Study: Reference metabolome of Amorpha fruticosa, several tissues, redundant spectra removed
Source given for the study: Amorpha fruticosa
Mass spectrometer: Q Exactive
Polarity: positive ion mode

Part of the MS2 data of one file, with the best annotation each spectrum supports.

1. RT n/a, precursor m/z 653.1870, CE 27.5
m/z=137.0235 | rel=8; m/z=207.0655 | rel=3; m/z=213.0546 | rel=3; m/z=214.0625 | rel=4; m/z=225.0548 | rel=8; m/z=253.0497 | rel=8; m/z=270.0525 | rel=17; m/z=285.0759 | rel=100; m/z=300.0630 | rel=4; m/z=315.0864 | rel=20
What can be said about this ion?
Ion formula C33H33O14+; adduct and structure open. Class: Isoflavonoids.
Assigned peaks: 315.0864 C17H15O6+ | 285.0759 C16H13O5+ | 270.0525 C15H10O5+• | 253.0497 C15H9O4+ | 225.0548 C14H9O3+ | 137.0235 C7H5O3+

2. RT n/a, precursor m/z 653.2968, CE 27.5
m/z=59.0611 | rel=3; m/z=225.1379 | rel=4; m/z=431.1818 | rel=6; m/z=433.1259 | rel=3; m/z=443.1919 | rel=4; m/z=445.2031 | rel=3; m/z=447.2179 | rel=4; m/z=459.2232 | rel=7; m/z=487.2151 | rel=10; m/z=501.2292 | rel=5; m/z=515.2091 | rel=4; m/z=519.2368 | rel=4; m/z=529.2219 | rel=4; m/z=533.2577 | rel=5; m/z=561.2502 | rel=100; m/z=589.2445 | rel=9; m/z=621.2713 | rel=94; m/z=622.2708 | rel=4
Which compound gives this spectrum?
Ion C37H41N4O7+, likely [M+H]+ of C37H40N4O7; structure open. Class: Tetrapyrroles and derivatives.
Assigned peaks: 621.2713 C36H37N4O6+ loss of CH4O | 589.2445 C35H33N4O5+ loss of C2H8O2 | 561.2502 C34H33N4O4+ loss of C3H8O3 | 487.2151 C33H29NO3+• | 459.2232 C23H31N4O6+ loss of C14H10O | 431.1818 C22H27N2O7+
Possible structures for C37H40N4O7 [M+H]+ (probability): C=Cc1c2[nH]c(c1C)C=C1N=C(C(=C(O)C(=O)OC)C3=NC(=CC4=NC(=C2)C(C)=C4CC)C(C)=C3C(=O)OC)C(CCC(=O)OC)C1C: 14% | C=Cc1c(C)c2cc3nc(c4c5nc(cc6[nH]c(cc1[nH]2)c(C)c6CC)C(C)=C5C(=O)OC4(OC)C(=O)OC)C(CCC(=O)OC)C3C: 8% | something else: 78%

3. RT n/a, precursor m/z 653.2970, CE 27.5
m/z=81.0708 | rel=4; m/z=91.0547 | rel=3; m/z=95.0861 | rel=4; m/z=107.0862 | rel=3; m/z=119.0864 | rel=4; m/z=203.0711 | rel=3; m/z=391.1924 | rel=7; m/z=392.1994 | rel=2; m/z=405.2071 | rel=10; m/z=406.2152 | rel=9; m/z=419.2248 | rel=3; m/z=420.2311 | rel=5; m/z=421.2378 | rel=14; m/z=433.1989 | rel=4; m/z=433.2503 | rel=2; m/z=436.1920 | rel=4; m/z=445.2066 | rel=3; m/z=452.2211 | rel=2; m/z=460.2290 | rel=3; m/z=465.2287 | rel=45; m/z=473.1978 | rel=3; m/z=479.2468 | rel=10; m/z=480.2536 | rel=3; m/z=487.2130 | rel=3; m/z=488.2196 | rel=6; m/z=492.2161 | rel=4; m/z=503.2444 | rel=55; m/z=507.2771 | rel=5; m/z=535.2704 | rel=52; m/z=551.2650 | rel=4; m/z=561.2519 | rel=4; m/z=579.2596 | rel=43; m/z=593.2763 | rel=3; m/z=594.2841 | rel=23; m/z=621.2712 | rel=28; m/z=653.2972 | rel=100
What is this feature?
Ion C37H41N4O7+, likely [M+H]+ of C37H40N4O7; structure open. Class: Tetrapyrroles and derivatives.
Assigned peaks: 653.2972 C37H41N4O7+ precursor | 621.2712 C36H37N4O6+ loss of CH4O | 594.2841 C35H38N4O5+• | 593.2763 C35H37N4O5+ loss of C2H4O2 | 579.2596 C34H35N4O5+ loss of C3H6O2 | 551.2650 C33H35N4O4+ loss of C4H6O3 | 507.2771 C32H35N4O2+ loss of C5H6O5 | 488.2196 C28H30N3O5+ loss of C9H11NO2 | 480.2536 C32H34NO3+ loss of C5H7N3O4 | 479.2468 C32H33NO3+• | 460.2290 C32H30NO2+ loss of C5H11N3O5 | 436.1920 C29H26NO3+ | 433.2503 C27H33N2O3+ | 421.2378 C27H33O4+ | 391.1924 C26H23N4+ | 203.0711 C12H11O3+ | 119.0864 C9H11+ | 107.0862 C8H11+ | 95.0861 C7H11+ | 91.0547 C7H7+ | 81.0708 C6H9+
Possible structures for C37H40N4O7 [M+H]+ (probability): C=Cc1c(C)c2cc3nc(c4c5nc(cc6[nH]c(cc1[nH]2)c(C)c6CC)C(C)=C5C(=O)OC4(OC)C(=O)OC)C(CCC(=O)OC)C3C: 30% | C=Cc1c2[nH]c(c1C)C=C1N=C(C(=C(O)C(=O)OC)C3=NC(=CC4=NC(=C2)C(C)=C4CC)C(C)=C3C(=O)OC)C(CCC(=O)OC)C1C: 24% | CCC1=C(C=O)c2cc3[nH]c(cc4nc(c5c6[nH]c(cc1n2)c(C)c6C(=O)C5(OC)C(=O)OC)C(CCC(=O)OC)C4C)c(C)c3CC (in silico): 3% | something else: 43%

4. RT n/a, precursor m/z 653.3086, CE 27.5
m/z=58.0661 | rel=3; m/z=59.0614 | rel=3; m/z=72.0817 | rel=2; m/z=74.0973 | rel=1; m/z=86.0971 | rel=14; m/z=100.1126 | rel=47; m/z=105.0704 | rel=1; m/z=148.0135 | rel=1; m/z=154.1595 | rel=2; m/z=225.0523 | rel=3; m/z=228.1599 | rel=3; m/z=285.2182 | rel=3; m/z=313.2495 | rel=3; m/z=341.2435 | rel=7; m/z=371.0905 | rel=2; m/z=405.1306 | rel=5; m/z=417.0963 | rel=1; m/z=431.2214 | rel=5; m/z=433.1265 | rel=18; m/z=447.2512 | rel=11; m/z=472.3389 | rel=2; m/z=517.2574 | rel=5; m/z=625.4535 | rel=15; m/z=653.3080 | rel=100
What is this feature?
Unassigned.

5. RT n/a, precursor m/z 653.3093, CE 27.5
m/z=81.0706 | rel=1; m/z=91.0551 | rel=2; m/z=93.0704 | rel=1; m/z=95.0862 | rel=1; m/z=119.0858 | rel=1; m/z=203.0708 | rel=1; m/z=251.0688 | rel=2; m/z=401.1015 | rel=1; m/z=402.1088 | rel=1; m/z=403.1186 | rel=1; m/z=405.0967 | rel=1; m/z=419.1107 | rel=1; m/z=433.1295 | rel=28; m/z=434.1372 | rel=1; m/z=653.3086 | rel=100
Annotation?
Unassigned.

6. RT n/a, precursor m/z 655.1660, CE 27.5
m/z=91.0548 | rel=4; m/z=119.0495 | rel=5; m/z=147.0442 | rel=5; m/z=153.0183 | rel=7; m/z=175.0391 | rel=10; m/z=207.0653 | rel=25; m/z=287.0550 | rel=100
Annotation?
Ion formula C32H31O15+; adduct and structure open. Class: Flavonoids.
Assigned peaks: 287.0550 C15H11O6+ | 207.0653 C11H11O4+ | 175.0391 C10H7O3+ | 153.0183 C7H5O4+ | 147.0442 C9H7O2+ | 119.0495 C8H7O+

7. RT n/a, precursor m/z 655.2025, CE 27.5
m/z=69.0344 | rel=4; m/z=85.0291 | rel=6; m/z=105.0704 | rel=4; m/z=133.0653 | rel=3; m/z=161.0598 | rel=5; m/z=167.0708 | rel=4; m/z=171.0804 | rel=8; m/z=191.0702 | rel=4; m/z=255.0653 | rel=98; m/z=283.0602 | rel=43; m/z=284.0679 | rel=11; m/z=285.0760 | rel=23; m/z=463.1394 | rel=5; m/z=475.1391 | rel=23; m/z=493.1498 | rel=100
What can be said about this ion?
Ion C33H35O14+, likely [M+H]+ of C33H34O14; structure open.
Assigned peaks: 493.1498 C27H25O9+ loss of C6H10O5 | 475.1391 C27H23O8+ loss of C6H12O6 | 463.1394 C26H23O8+ loss of C7H12O6 | 285.0760 C16H13O5+ | 284.0679 C16H12O5+• | 283.0602 C16H11O5+ | 255.0653 C15H11O4+ | 191.0702 C11H11O3+ | 171.0804 C12H11O+ | 167.0708 C9H11O3+ | 161.0598 C10H9O2+ | 85.0291 C4H5O2+ | 69.0344 C4H5O+

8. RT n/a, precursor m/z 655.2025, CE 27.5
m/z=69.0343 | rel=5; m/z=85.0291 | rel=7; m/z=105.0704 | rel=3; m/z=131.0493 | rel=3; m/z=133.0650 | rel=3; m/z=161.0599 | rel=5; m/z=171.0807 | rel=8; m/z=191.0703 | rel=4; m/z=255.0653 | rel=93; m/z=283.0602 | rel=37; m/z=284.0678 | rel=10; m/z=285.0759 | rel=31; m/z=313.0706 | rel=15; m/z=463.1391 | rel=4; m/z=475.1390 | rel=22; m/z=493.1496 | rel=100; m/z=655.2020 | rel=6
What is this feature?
Ion C33H35O14+, likely [M+H]+ of C33H34O14; structure open.
Assigned peaks: 655.2020 C33H35O14+ precursor | 493.1496 C27H25O9+ loss of C6H10O5 | 475.1390 C27H23O8+ loss of C6H12O6 | 313.0706 C17H13O6+ | 285.0759 C16H13O5+ | 284.0678 C16H12O5+• | 283.0602 C16H11O5+ | 255.0653 C15H11O4+ | 191.0703 C11H11O3+ | 171.0807 C12H11O+ | 161.0599 C10H9O2+ | 85.0291 C4H5O2+ | 69.0343 C4H5O+
